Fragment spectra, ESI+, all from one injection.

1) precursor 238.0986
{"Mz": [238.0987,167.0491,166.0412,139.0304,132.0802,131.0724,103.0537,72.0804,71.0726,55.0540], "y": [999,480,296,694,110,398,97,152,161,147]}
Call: Composition C13H17ClNO+; not identified further. Likely class: Oxazinanes. Estimated probability 1.00. tR 10.2 min.
Peak assignments: 238.0987 precursor; 167.0491 C9H10ClN+•; 166.0412 C9H9ClN+ (loss of C4H8O); 139.0304 C8H8Cl+ (loss of C5H9NO); 132.0802 C9H10N+ (loss of C4H7ClO); 131.0724 C9H9N+•; 103.0537 C8H7+ (loss of C5H10ClNO); 72.0804 C4H10N+ (loss of C9H7ClO); 55.0540 C4H7+ (loss of C9H10ClNO)

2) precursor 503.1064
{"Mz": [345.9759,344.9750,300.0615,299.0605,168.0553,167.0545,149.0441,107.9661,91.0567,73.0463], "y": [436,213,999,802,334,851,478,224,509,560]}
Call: No confident match or formula. tR 10.4 min.

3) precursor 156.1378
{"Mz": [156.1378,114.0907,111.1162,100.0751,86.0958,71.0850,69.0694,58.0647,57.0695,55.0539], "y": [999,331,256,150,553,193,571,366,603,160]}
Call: Composition C9H18NO+; not identified further. Estimated probability 1.00. tR 10.4 min.
Peak assignments: 156.1378 precursor; 114.0907 C6H12NO+ (loss of C3H6); 111.1162 C8H15+ (loss of CH3NO); 100.0751 C5H10NO+ (loss of C4H8); 86.0958 C5H12N+ (loss of C4H6O); 71.0850 C5H11+ (loss of C4H7NO); 69.0694 C5H9+ (loss of C4H9NO); 58.0647 C3H8N+ (loss of C6H10O); 57.0695 C4H9+ (loss of C5H9NO); 55.0539 C4H7+ (loss of C5H11NO)

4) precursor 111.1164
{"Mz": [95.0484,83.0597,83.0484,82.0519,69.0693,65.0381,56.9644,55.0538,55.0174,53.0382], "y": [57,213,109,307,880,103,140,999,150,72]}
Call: Composition C8H15+; not identified further. Possibly formed in the source. Estimated probability 0.97. tR 10.4 min.
Peak assignments: 69.0693 C5H9+ (loss of C3H6); 55.0538 C4H7+ (loss of C4H8); 53.0382 C4H5+ (loss of C4H10)

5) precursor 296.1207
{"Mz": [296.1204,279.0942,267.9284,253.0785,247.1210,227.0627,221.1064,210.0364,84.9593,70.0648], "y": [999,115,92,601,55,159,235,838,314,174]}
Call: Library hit: c1ccc2c(c1)N=C(N1CCNCC1)c1ccccc1S2; C17H17N3S; [M+H]+. Class: Benzothiazepines. tR 11.0 min.
Peak assignments: 296.1204 precursor; 253.0785 C15H13N2S+ (loss of C2H5N); 247.1210 C17H15N2+ (loss of H3NS); 227.0627 C13H11N2S+ (loss of C4H7N); 221.1064 C15H13N2+ (loss of C2H5NS); 210.0364 C13H8NS+ from *C1=Nc2ccccc2Sc2ccccc21; 70.0648 C4H8N+

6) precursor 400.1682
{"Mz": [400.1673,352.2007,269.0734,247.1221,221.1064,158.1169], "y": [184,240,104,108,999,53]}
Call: C21H25N3O3S, seen as [M+H]+. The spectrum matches Quetiapine Sulfoxide, [O-][S+]1c2ccccc2N=C(N2CCN(CCOCCO)CC2)c2ccccc21 (MSI level 2). (Benzothiazepines). tR 10.3 min.
Peak assignments: 400.1673 precursor; 352.2007 C21H26N3O2+ (loss of OS); 269.0734 C15H13N2OS+ (loss of C6H13NO2); 158.1169 C8H16NO2+

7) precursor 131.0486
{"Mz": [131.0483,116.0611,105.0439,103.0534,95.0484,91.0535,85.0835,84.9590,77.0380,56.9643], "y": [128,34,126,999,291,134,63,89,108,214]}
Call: Composition C9H7O+; not identified further. Estimated probability 1.00. tR 11.0 min.
Peak assignments: 131.0483 precursor; 103.0534 C8H7+ (loss of CO); 77.0380 C6H5+ (loss of C3H2O)

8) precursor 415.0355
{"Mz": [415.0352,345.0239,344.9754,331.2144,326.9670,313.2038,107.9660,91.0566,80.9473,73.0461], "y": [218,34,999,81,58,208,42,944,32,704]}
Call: No annotation. tR 11.2 min.

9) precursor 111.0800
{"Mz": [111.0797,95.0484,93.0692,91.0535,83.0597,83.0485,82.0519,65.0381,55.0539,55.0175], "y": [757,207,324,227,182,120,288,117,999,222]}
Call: Composition C7H11O+; not identified further. Estimated probability 0.93. tR 11.3 min.
Peak assignments: 111.0797 precursor; 95.0484 C6H7O+ (loss of CH4); 93.0692 C7H9+ (loss of H2O); 83.0485 C5H7O+ (loss of C2H4); 65.0381 C5H5+ (loss of C2H6O); 55.0539 C4H7+ (loss of C3H4O); 55.0175 C3H3O+ (loss of C4H8)

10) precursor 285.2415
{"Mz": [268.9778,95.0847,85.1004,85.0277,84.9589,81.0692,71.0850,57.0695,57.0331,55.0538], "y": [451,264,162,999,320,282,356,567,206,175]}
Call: Composition C17H33O3+; not identified further. Estimated probability 1.00. tR 11.2 min.
Peak assignments: 95.0847 C7H11+ (loss of C10H22O3); 85.1004 C6H13+; 85.0277 C4H5O2+; 81.0692 C6H9+; 71.0850 C5H11+; 57.0695 C4H9+; 57.0331 C3H5O+; 55.0538 C4H7+

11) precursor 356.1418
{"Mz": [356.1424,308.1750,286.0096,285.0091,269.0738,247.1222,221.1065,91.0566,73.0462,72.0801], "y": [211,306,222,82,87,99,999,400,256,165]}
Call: C19H22N3O2S+; most likely C19H21N3O2S as [M+H]+. No structure assigned. Likely class: Benzothiazepines. Estimated probability 0.97. tR 10.5 min.
Possible structures for C19H21N3O2S [M+H]+ (probability): O=S1c2ccccc2N=C(N2CCN(CCO)CC2)c2ccccc21 (in silico) 0.22; none of these 0.78
Peak assignments: 356.1424 precursor; 247.1222 C17H15N2+ (loss of C2H7NO2S); 221.1065 C15H13N2+ (loss of C4H9NO2S); 91.0566 C4H11S+; 72.0801 C4H10N+

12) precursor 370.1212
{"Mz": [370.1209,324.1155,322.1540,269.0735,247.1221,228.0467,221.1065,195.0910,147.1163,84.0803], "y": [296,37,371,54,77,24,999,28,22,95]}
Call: C19H20N3O3S+; most likely C19H19N3O3S as [M+H]+. No structure assigned. Likely class: Benzothiazepines. Estimated probability 0.97. tR 11.2 min.
Possible structures for C19H19N3O3S [M+H]+ (probability): O=C(O)CN1CCN(C2=Nc3ccccc3S(=O)c3ccccc32)CC1 (in silico) 0.22; none of these 0.78
Peak assignments: 370.1209 precursor; 247.1221 C17H15N2+ (loss of C2H5NO3S); 221.1065 C15H13N2+ (loss of C4H7NO3S); 84.0803 C5H10N+

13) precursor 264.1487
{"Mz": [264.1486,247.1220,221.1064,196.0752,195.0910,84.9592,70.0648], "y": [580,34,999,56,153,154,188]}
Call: Composition C17H18N3+; not identified further. Likely class: Diazinanes. Estimated probability 1.00. tR 10.3 min.
Peak assignments: 264.1486 precursor; 221.1064 C15H13N2+ (loss of C2H5N); 195.0910 C13H11N2+ (loss of C4H7N); 70.0648 C4H8N+ (loss of C13H10N2)

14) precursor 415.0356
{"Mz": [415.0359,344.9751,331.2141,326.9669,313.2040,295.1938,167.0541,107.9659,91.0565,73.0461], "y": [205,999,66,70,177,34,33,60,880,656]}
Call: Unassigned. tR 11.0 min.

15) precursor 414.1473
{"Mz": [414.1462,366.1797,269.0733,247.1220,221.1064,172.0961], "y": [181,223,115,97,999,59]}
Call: C21H24N3O4S+; most likely C21H23N3O4S as [M+H]+. No structure assigned. Likely class: Benzothiazepines. Estimated probability 0.98. tR 10.8 min.
Possible structures for C21H23N3O4S [M+H]+ (probability): O=C(O)COCCN1CCN(C2=Nc3ccccc3S(=O)c3ccccc32)CC1 (in silico) 0.20; none of these 0.80
Peak assignments: 414.1462 precursor; 366.1797 C21H24N3O3+ (loss of OS); 269.0733 C15H13N2OS+ (loss of C6H11NO3); 221.1064 C15H13N2+ (loss of C6H11NO4S); 172.0961 C8H14NO3+

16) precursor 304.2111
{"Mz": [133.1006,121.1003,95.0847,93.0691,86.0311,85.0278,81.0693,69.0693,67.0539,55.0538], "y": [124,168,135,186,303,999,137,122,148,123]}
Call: acylcarnitine; CAR 8:0;O; C15H29NO5; [M+H]+. tR 10.1 min.
Peak assignments: 133.1006 C10H13+ (loss of C5H17NO5); 121.1003 C9H13+ (loss of C6H17NO5); 95.0847 C7H11+; 93.0691 C7H9+; 85.0278 C4H5O2+; 81.0693 C6H9+; 69.0693 C5H9+; 67.0539 C5H7+; 55.0538 C4H7+

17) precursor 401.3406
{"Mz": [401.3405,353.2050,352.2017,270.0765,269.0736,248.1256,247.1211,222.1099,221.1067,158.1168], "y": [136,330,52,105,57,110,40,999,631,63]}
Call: No annotation. tR 10.7 min.

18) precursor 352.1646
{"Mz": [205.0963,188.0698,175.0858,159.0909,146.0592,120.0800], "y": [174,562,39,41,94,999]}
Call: H-phe-trp-oh, C20H21N3O3, [M+H]+, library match (level 2). SMILES NC(Cc1ccccc1)C(=O)NC(Cc1c[nH]c2ccccc12)C(=O)O. (Organic acids and derivatives > Carboxylic acids and derivatives). tR 10.4 min.
Peak assignments: 205.0963 C11H13N2O2+ from *NC(Cc1c[nH]c2ccccc12)C(=O)O; 188.0698 C11H10NO2+ from *C(Cc1c[nH]c2ccccc12)C(=O)O; 175.0858 C10H11N2O+ (loss of C10H11NO2); 159.0909 C10H11N2+ tryptophan immonium; 146.0592 C9H8NO+; 120.0800 C8H10N+ phenylalanine immonium

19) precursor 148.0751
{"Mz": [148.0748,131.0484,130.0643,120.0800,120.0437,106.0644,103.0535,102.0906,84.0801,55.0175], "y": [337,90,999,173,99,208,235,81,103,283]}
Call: Composition C9H10NO+; not identified further. Estimated probability 1.00. tR 10.7 min.
Peak assignments: 148.0748 precursor; 131.0484 C9H7O+ (loss of NH3); 130.0643 C9H8N+ (loss of H2O); 120.0800 C8H10N+ (loss of CO); 120.0437 C7H6NO+ (loss of C2H4); 106.0644 C7H8N+ (loss of C2H2O); 103.0535 C8H7+ (loss of CH3NO); 55.0175 C3H3O+ (loss of C6H7N)

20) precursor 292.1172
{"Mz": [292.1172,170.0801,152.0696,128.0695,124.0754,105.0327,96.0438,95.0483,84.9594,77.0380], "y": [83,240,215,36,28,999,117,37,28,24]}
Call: Composition C15H18NO5+; not identified further. Likely class: Benzene and substituted derivatives. Estimated probability 1.00. tR 10.9 min.
Peak assignments: 292.1172 precursor; 170.0801 C8H12NO3+ (loss of C7H6O2); 152.0696 C8H10NO2+ (loss of C7H8O3); 105.0327 C7H5O+ (loss of C8H13NO4); 96.0438 C5H6NO+ (loss of C10H12O4)

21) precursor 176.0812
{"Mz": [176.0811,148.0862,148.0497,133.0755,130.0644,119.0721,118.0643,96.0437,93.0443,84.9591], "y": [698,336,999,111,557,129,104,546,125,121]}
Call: Composition C9H10N3O+; not identified further. Estimated probability 1.00. tR 11.1 min.
Peak assignments: 176.0811 precursor; 148.0862 C8H10N3+ (loss of CO); 148.0497 C7H6N3O+ (loss of C2H4); 133.0755 C8H9N2+ (loss of HNCO); 119.0721 C8H9N+•; 118.0643 C8H8N+ (loss of CH2N2O); 96.0437 C5H6NO+ (loss of C4H4N2); 93.0443 C5H5N2+ (loss of C4H5NO)

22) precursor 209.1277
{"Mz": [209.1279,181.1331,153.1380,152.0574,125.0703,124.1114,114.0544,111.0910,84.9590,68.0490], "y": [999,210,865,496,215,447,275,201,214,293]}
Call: Best ion formula, uncertain: C11H17N2O2+. Estimated probability 0.54. tR 10.6 min.
Peak assignments: 209.1279 precursor; 181.1331 C10H17N2O+ (loss of CO); 153.1380 C9H17N2+ (loss of C2O2); 152.0574 C7H8N2O2+•; 125.0703 C6H9N2O+ (loss of C5H8O); 124.1114 C8H14N+ (loss of C3H3NO2); 114.0544 C5H8NO2+ (loss of C6H9N); 111.0910 C6H11N2+ (loss of C5H6O2); 68.0490 C4H6N+ (loss of C7H11NO2)

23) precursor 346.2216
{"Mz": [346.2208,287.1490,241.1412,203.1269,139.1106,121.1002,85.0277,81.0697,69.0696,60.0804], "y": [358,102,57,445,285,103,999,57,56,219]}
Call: CAR 10:1;O2, C17H31NO6, [M+H]+; acylcarnitine by its class-specific fragments. tR 10.9 min.
Peak assignments: 346.2208 precursor; 241.1412 C13H21O4+ (loss of C4H11NO2); 203.1269 C10H19O4+ (loss of C7H13NO2); 139.1106 C9H15O+; 121.1002 C9H13+; 85.0277 C4H5O2+; 81.0697 C6H9+; 69.0696 C5H9+; 60.0804 C3H10N+

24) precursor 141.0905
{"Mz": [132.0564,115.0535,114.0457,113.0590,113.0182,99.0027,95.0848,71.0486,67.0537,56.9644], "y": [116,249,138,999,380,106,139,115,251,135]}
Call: C8H13O2+; most likely C8H12O2 as [M+H]+. No structure assigned. Estimated probability 0.91. tR 10.4 min.
Possible structures for C8H12O2 [M+H]+ (probability): 3-Ethoxy-2-cyclohexen-1-one, CCOC1=CC(=O)CCC1 0.10; ethyl hex-5-ynoate, C#CCCCC(=O)OCC 0.04; none of these 0.86
Peak assignments: 113.0590 C6H9O2+ (loss of C2H4); 95.0848 C7H11+ (loss of CH2O2); 71.0486 C4H7O+ (loss of C4H6O); 67.0537 C5H7+ (loss of C3H6O2)

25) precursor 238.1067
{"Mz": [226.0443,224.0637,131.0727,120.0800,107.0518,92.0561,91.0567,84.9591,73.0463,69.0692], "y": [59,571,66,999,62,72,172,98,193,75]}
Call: C12H16NO4+; most likely C12H15NO4 as [M+H]+. No structure assigned. Likely class: Carboxylic acids and derivatives. Estimated probability 0.97. tR 11.1 min.
Possible structures for C12H15NO4 [M+H]+ (probability): N-lactoyl-phenylalanine, CC(O)C(=O)NC(Cc1ccccc1)C(=O)O 0.18; none of these 0.82
Peak assignments: 120.0800 C8H10N+ (loss of C4H6O4); 69.0692 C5H9+ (loss of C7H7NO4)

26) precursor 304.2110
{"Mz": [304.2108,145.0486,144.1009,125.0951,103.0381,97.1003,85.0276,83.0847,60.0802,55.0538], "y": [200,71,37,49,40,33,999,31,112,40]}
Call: [M+H]+ of CAR 8:0;O, C15H29NO5 (rule-based lipid annotation). Only the carbons, unsaturation and extra oxygens of the chain are known. tR 10.6 min.
Peak assignments: 304.2108 precursor; 145.0486 C6H9O4+ (loss of C9H21NO); 125.0951 C8H13O+ (loss of C7H17NO4); 103.0381 C4H7O3+; 85.0276 C4H5O2+; 60.0802 C3H10N+

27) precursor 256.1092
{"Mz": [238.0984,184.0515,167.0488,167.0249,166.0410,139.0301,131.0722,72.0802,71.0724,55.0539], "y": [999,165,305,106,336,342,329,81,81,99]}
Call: Putatively Radafaxine (C13H18ClNO2, [M+H]+): CC1NC(C)(C)COC1(O)c1cccc(Cl)c1. Belongs to Oxazinanes. tR 10.2 min.
Peak assignments: 238.0984 C13H17ClNO+ (loss of H2O); 184.0515 C9H11ClNO+ (loss of C4H8O); 167.0488 C9H10ClN+•; 167.0249 C9H8ClO+ (loss of C4H11NO); 166.0410 C9H9ClN+ (loss of C4H10O2); 139.0301 C8H8Cl+ (loss of C5H11NO2); 131.0722 C9H9N+•; 72.0802 C4H10N+ (loss of C9H9ClO2); 55.0539 C4H7+

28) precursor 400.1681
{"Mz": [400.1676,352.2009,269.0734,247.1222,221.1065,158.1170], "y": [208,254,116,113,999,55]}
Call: Level 2: Quetiapine Sulfoxide | C21H25N3O3S | [M+H]+ | [O-][S+]1c2ccccc2N=C(N2CCN(CCOCCO)CC2)c2ccccc21. (Benzothiazepines). tR 10.6 min.
Peak assignments: 400.1676 precursor; 269.0734 C15H13N2OS+ (loss of C6H13NO2); 158.1170 C8H16NO2+

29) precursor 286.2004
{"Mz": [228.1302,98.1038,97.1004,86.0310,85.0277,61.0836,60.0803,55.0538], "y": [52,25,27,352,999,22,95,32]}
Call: CAR 8:1, C15H27NO4, [M+H]+; acylcarnitine by its class-specific fragments. tR 11.2 min.
Peak assignments: 85.0277 C4H5O2+; 60.0803 C3H10N+

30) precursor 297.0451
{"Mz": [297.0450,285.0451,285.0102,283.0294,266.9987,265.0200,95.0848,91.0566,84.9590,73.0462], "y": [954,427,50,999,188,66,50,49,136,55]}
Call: No annotation. tR 11.0 min.

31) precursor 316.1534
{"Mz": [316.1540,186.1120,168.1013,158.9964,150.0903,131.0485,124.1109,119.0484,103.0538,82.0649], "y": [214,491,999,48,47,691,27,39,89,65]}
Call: C18H22NO4+; most likely C18H21NO4 as [M+H]+. No structure assigned. Likely class: Cinnamic acids and derivatives. Estimated probability 0.99. tR 11.2 min.
Possible structures for C18H21NO4 [M+H]+ (probability): CN1C2CCC1C(C(=O)O)C(OC(=O)C=Cc1ccccc1)C2 0.44; COC(=O)C1C2CCC(CC1OC(=O)C=Cc1ccccc1)N2 (in silico) 0.03; none of these 0.53
Peak assignments: 316.1540 precursor; 186.1120 C9H16NO3+ (loss of C9H6O); 168.1013 C9H14NO2+ (loss of C9H8O2); 150.0903 C9H12NO+ (loss of C9H10O3); 131.0485 C9H7O+ (loss of C9H15NO3); 103.0538 C8H7+; 82.0649 C5H8N+

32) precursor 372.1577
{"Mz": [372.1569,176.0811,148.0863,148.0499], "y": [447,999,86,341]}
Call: C19H22ClN5O, seen as [M+H]+. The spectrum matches Trazodone, O=c1n(CCCN2CCN(c3cccc(Cl)c3)CC2)nc2ccccn12 (MSI level 2). Class: Diazinanes. tR 11.0 min.
Peak assignments: 372.1569 precursor; 176.0811 C9H10N3O+ from *CCCn1nc2ccccn2c1=O; 148.0863 C8H10N3+; 148.0499 C7H6N3O+ from *Cn1nc2ccccn2c1=O

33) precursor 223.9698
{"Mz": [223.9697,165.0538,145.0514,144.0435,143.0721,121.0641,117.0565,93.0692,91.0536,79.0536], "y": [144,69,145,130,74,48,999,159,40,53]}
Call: C9H7BrNO+; most likely C9H6BrNO as [M+H]+. No structure assigned. Estimated probability 0.98. tR 10.4 min.
Peak assignments: 223.9697 precursor; 145.0514 C9H7NO+•; 144.0435 C9H6NO+ (loss of HBr); 117.0565 C8H7N+•; 79.0536 C6H7+ (loss of C3BrNO)

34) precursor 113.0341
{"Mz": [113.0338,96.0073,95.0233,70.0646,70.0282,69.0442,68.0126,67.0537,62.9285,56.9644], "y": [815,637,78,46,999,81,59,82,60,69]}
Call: Putatively Uracil (C4H4N2O2, [M+H]+): O=c1cc[nH]c(=O)[nH]1. Belongs to Organoheterocyclic compounds / Diazines. tR 10.8 min.
Peak assignments: 113.0338 precursor; 96.0073 C4H2NO2+ (loss of NH3); 95.0233 C4H3N2O+ (loss of H2O); 70.0282 C3H4NO+ (loss of HNCO); 69.0442 C3H5N2+ (loss of CO2); 68.0126 C3H2NO+ (loss of CH3NO)

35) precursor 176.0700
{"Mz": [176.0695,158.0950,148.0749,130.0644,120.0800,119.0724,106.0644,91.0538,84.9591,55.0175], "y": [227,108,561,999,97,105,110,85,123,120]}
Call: Composition C10H10NO2+; not identified further. Estimated probability 1.00. tR 10.7 min.
Possible structures for C10H11NO3 [M+H-H2O]+ (probability): 4-(2-aminophenyl)-4-oxobutanoic acid, Nc1ccccc1C(=O)CCC(=O)O 0.31; 4-Anilino-4-oxobutanoic acid, O=C(O)CCC(=O)Nc1ccccc1 0.04; none of these 0.65
Peak assignments: 176.0695 precursor; 148.0749 C9H10NO+ (loss of CO); 130.0644 C9H8N+ (loss of CH2O2); 120.0800 C8H10N+ (loss of C2O2); 119.0724 C8H9N+•; 106.0644 C7H8N+ (loss of C3H2O2); 91.0538 C7H7+ (loss of C3H3NO2); 55.0175 C3H3O+ (loss of C7H7NO)

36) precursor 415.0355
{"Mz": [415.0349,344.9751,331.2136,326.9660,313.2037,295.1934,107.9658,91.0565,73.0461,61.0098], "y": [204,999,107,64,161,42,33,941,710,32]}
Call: Not annotated. tR 10.8 min.

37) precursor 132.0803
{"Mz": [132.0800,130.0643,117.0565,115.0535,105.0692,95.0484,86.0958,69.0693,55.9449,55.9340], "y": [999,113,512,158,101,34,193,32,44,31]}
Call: Composition C9H10N+; not identified further. Likely class: Indoles and derivatives. Estimated probability 1.00. tR 10.5 min.
Peak assignments: 132.0800 precursor; 117.0565 C8H7N+•; 115.0535 C9H7+ (loss of NH3); 105.0692 C8H9+ (loss of HCN)

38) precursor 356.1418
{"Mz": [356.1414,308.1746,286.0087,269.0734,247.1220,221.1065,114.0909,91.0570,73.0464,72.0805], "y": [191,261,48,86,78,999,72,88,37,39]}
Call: C19H22N3O2S+; most likely C19H21N3O2S as [M+H]+. No structure assigned. Likely class: Benzothiazepines. Estimated probability 0.97. tR 10.1 min.
Possible structures for C19H21N3O2S [M+H]+ (probability): O=S1c2ccccc2N=C(N2CCN(CCO)CC2)c2ccccc21 (in silico) 0.22; none of these 0.78
Peak assignments: 356.1414 precursor; 308.1746 C19H22N3O+ (loss of OS); 269.0734 C15H13N2OS+ (loss of C4H9NO); 247.1220 C17H15N2+ (loss of C2H7NO2S); 221.1065 C15H13N2+ (loss of C4H9NO2S); 114.0909 C6H12NO+; 91.0570 C4H11S+

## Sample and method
Sample origin: Homo sapiens
MS platform: Orbitrap Fusion Lumos
Method: C18 HSS T3, positive mode
Material: plasma (NIST SRM 1950)
Extract: cold ethanol protein precipitation
Dataset: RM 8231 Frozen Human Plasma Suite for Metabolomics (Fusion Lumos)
